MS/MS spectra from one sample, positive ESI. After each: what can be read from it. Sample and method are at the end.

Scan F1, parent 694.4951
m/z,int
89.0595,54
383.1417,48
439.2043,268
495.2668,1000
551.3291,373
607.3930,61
Not annotated. RT = 17.9 min

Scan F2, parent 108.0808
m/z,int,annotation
65.0385,115,C5H5+ (loss of C2H5N)
67.0541,198,C5H7+ (loss of C2H3N)
79.0542,11,C6H7+ (loss of CH3N)
80.0493,19,C5H6N+ (loss of C2H4)
91.0538,8,C7H7+ (loss of NH3)
92.0494,33,C6H6N+ (loss of CH4)
93.0572,55,C6H7N+•
108.0807,1000,C7H10N+ (precursor)
The ion is C7H10N+. Likely class: Pyridines and derivatives. Confidence 1.00. RT = 18.4 min

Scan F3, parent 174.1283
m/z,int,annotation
55.0540,40,
57.0698,123,C4H9+
79.0541,42,C6H7+ (loss of C6H9N)
81.0698,53,
91.0541,137,C7H7+ (loss of C5H9N)
106.0651,217,C7H8N+ (loss of C5H8)
117.0574,120,C8H7N+•
118.0652,665,C8H8N+ (loss of C4H8)
130.0650,129,C9H8N+ (loss of C3H8)
131.0731,114,C9H9N+•
132.0809,1000,C9H10N+ (loss of C3H6)
144.0810,287,C10H10N+ (loss of C2H6)
145.0889,225,C10H11N+•
158.0965,134,C11H12N+ (loss of CH4)
159.1045,247,C11H13N+•
174.1281,359,C12H16N+ (precursor)
C12H15N, seen as [M+H]+. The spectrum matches 2,2,4-Trimethyl-1,2-dihydroquinoline, CC1=CC(C)(C)Nc2ccccc21 (MSI level 2). (Organoheterocyclic compounds > Quinolines and derivatives). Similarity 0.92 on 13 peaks. RT = 18.4 min

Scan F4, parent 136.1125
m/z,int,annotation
67.0541,74,C5H7+ (loss of C4H7N)
109.0105,34,
109.0759,57,
120.0808,30,C8H10N+ (loss of CH4)
121.0886,755,C8H11N+•
136.1122,1000,C9H14N+ (precursor)
The ion is C9H14N+. Confidence 1.00. RT = 18.4 min

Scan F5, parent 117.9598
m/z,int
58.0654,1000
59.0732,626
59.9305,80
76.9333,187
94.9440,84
Unknown. RT = 18.9 min

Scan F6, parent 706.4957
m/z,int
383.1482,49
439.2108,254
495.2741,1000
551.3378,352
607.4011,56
Not annotated. RT = 17.9 min

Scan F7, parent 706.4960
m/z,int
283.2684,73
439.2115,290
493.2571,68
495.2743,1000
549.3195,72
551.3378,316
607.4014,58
No confident match or formula. RT = 17.8 min

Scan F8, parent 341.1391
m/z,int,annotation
105.0697,122,C8H9+
133.0284,330,C8H5O2+
133.0647,182,C9H9O+
135.0440,254,C8H7O2+
137.0597,266,C8H9O2+
153.0547,82,C8H9O3+
163.0755,1000,C10H11O2+
165.0548,407,C9H9O3+
177.0549,225,C10H9O3+
The ion is C20H21O5+. Confidence 1.00. RT = 18.8 min

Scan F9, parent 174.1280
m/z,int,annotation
57.0698,136,C4H9+
58.0650,48,
79.0540,40,C6H7+ (loss of C6H9N)
81.0698,75,
91.0540,164,C7H7+ (loss of C5H9N)
106.0650,302,C7H8N+ (loss of C5H8)
117.0574,164,C8H7N+•
118.0651,675,C8H8N+ (loss of C4H8)
130.0653,154,C9H8N+ (loss of C3H8)
131.0730,102,C9H9N+•
132.0807,1000,C9H10N+ (loss of C3H6)
144.0808,263,C10H10N+ (loss of C2H6)
145.0884,293,C10H11N+•
146.0959,55,C10H12N+ (loss of C2H4)
158.0963,172,C11H12N+ (loss of CH4)
159.1044,215,C11H13N+•
174.1281,305,C12H16N+ (precursor)
2,2,4-Trimethyl-1,2-dihydroquinoline, C12H15N, [M+H]+, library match (level 2). SMILES CC1=CC(C)(C)Nc2ccccc21. Class: Organoheterocyclic compounds / Quinolines and derivatives. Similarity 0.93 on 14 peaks. RT = 18.4 min

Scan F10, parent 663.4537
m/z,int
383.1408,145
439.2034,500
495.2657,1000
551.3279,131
No annotation. RT = 17.9 min

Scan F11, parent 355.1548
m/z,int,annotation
131.0493,109,C9H7O+
135.0441,1000,C8H7O2+
149.0598,720,C9H9O2+
151.0755,126,C9H11O2+
161.0596,132,C10H9O2+
165.0913,179,C10H13O2+
167.0704,384,C9H11O3+
171.0808,110,C12H11O+
173.0600,126,C11H9O2+
179.0702,95,C10H11O3+
181.0860,150,C10H13O3+
187.0759,98,C12H11O2+
192.0785,103,C11H12O3+•
201.0912,179,C13H13O2+
202.0990,127,C13H14O2+•
218.0941,117,C13H14O3+•
299.0920,98,C17H15O5+ (loss of C4H8)
314.1159,101,
The ion is C21H23O5+. Confidence 1.00. RT = 18.9 min

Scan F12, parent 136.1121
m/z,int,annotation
55.0542,28,C4H7+ (loss of C5H7N)
67.0542,119,C5H7+ (loss of C4H7N)
91.0544,23,C7H7+ (loss of C2H7N)
93.0698,21,C7H9+ (loss of C2H5N)
107.0731,21,
109.0760,27,
120.0811,42,C8H10N+ (loss of CH4)
121.0887,511,C8H11N+•
136.1123,1000,C9H14N+ (precursor)
The ion is C9H14N+. Confidence 1.00. RT = 18.0 min

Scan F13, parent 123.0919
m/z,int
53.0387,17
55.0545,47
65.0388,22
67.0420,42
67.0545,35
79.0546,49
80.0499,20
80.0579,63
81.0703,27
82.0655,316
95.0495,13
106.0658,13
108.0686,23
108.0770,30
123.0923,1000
Unknown. RT = 18.1 min

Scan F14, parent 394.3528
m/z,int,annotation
89.0595,1000,
107.0703,41,C4H11O3+
133.0859,340,
151.0963,65,C6H15O4+
195.1227,141,C8H19O5+
Likely formula C21H44O5 ([M+NH4]+, ion C21H48NO5+). Likely class: Organooxygen compounds. Confidence 0.97. RT = 17.8 min.
Possible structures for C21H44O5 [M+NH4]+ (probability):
- 2-[2-[2-(2-tridecoxyethoxy)ethoxy]ethoxy]ethanol, CCCCCCCCCCCCCOCCOCCOCCOCCO (0.13)
- 2-[2-[2-(2-tridecan-7-yloxyethoxy)ethoxy]ethoxy]ethanol, CCCCCCC(CCCCCC)OCCOCCOCCOCCO (0.06)
- CCCCCCCCCCCC(C)OCCOCCOCCOCCO (in silico) (0.04)
- other (0.77)

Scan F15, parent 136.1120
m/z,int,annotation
55.0541,28,C4H7+ (loss of C5H7N)
67.0541,139,C5H7+ (loss of C4H7N)
91.0540,28,C7H7+ (loss of C2H7N)
93.0697,34,C7H9+ (loss of C2H5N)
95.0854,19,C7H11+ (loss of C2H3N)
120.0807,30,C8H10N+ (loss of CH4)
121.0886,371,C8H11N+•
136.1121,1000,C9H14N+ (precursor)
The ion is C9H14N+. Confidence 1.00. RT = 18.2 min

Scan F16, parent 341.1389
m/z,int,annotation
105.0697,129,C8H9+
133.0284,318,C8H5O2+
133.0647,190,C9H9O+
135.0440,241,C8H7O2+
137.0598,227,C8H9O2+
153.0546,69,C8H9O3+
163.0754,1000,C10H11O2+
165.0549,411,C9H9O3+
177.0550,190,C10H9O3+
The ion is C20H21O5+. Confidence 1.00. RT = 18.8 min.
Possible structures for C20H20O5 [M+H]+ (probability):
- Futoenone, COC1=CC23CC(CC(c4ccc5c(c4)OCO5)C2C)OC3=CC1=O (0.06)
- Burchellin, C=CCC12C=C(OC)C(=O)C=C1OC(c1ccc3c(c1)OCO3)C2C (0.04)
- C=CCC12C(=O)C=C(OC)C(=O)C1C(c1ccc3c(c1)OCO3)C2C (0.03)
- other (0.87)

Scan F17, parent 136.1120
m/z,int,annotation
55.0544,22,C4H7+ (loss of C5H7N)
67.0544,125,C5H7+ (loss of C4H7N)
91.0545,29,C7H7+ (loss of C2H7N)
93.0703,28,C7H9+ (loss of C2H5N)
95.0859,19,C7H11+ (loss of C2H3N)
120.0813,36,C8H10N+ (loss of CH4)
121.0893,466,C8H11N+•
136.1129,1000,C9H14N+ (precursor)
The ion is C9H14N+. Confidence 1.00. RT = 18.3 min

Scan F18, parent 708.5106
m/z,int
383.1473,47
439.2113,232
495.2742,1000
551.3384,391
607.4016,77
Unknown. RT = 17.9 min

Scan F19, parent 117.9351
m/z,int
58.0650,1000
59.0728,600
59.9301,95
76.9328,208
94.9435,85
No annotation. RT = 18.8 min

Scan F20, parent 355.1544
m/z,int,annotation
133.0647,120,C9H9O+
135.0440,1000,C8H7O2+
149.0597,891,C9H9O2+
151.0751,123,C9H11O2+
161.0600,113,C10H9O2+
162.0677,119,C10H10O2+•
165.0913,205,C10H13O2+
167.0704,396,C9H11O3+
171.0808,116,C12H11O+
173.0601,127,C11H9O2+
179.0703,162,C10H11O3+
181.0864,171,C10H13O3+
187.0758,106,C12H11O2+
192.0782,126,C11H12O3+•
201.0913,175,C13H13O2+
202.0989,123,C13H14O2+•
218.0945,171,C13H14O3+•
314.1163,123,
The ion is C21H23O5+. Confidence 1.00. RT = 18.8 min

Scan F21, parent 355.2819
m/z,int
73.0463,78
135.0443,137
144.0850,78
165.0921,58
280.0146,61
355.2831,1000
Not annotated. RT = 18.3 min

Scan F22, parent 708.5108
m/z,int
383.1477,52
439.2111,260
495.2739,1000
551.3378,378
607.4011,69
No annotation. RT = 17.8 min

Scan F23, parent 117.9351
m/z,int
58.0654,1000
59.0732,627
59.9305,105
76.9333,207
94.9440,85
Unassigned. RT = 18.9 min

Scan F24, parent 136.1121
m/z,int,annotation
55.0542,21,C4H7+ (loss of C5H7N)
67.0540,107,C5H7+ (loss of C4H7N)
91.0542,31,C7H7+ (loss of C2H7N)
93.0697,22,C7H9+ (loss of C2H5N)
120.0808,36,C8H10N+ (loss of CH4)
121.0886,507,C8H11N+•
136.1121,1000,C9H14N+ (precursor)
The ion is C9H14N+. Confidence 1.00. RT = 17.8 min

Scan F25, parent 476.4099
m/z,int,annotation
71.0855,68,C5H11+
81.0698,61,C6H9+
95.0854,60,C7H11+
151.0753,180,C9H11O2+
165.0548,79,C9H9O3+
165.0910,81,C10H13O2+
167.0702,1000,C9H11O3+
177.0911,60,C11H13O2+
179.0703,78,C10H11O3+
181.0859,61,C10H13O3+
189.0910,66,C12H13O2+
193.0859,153,C11H13O3+
203.1065,86,C13H15O2+
207.1016,184,C12H15O3+
217.1224,57,C14H17O2+
221.1174,94,C13H17O3+
235.1329,58,C14H19O3+
431.3514,69,C28H47O3+ (loss of C2H7N)
Best formula C30H53NO3 as [M+H]+; not identified further. RT = 18.3 min

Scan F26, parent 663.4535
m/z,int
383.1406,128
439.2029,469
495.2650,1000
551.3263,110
No annotation. RT = 17.9 min

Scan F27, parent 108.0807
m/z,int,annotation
65.0385,114,C5H5+ (loss of C2H5N)
67.0541,191,C5H7+ (loss of C2H3N)
79.0540,15,C6H7+ (loss of CH3N)
80.0494,15,C5H6N+ (loss of C2H4)
81.0696,8,C6H9+ (loss of HCN)
92.0494,34,C6H6N+ (loss of CH4)
93.0572,57,C6H7N+•
108.0806,1000,C7H10N+ (precursor)
The ion is C7H10N+. Likely class: Pyridines and derivatives. Confidence 1.00. RT = 18.3 min

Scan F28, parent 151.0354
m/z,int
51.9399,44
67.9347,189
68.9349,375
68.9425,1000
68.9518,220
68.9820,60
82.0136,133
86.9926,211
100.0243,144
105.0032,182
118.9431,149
Unknown. RT = 18.5 min

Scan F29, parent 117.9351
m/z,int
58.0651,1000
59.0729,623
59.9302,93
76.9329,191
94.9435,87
Not annotated. RT = 19.0 min

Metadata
Organism or sample type: Piper
Instrument: Orbitrap ID-X
Preparation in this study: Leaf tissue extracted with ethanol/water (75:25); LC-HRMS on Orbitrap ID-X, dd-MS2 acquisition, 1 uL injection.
Material: leaf
Extract: ethanol/water 75:25
Method: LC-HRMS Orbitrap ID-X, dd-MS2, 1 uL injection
Study: Piper Plants LC-HRMS Screening
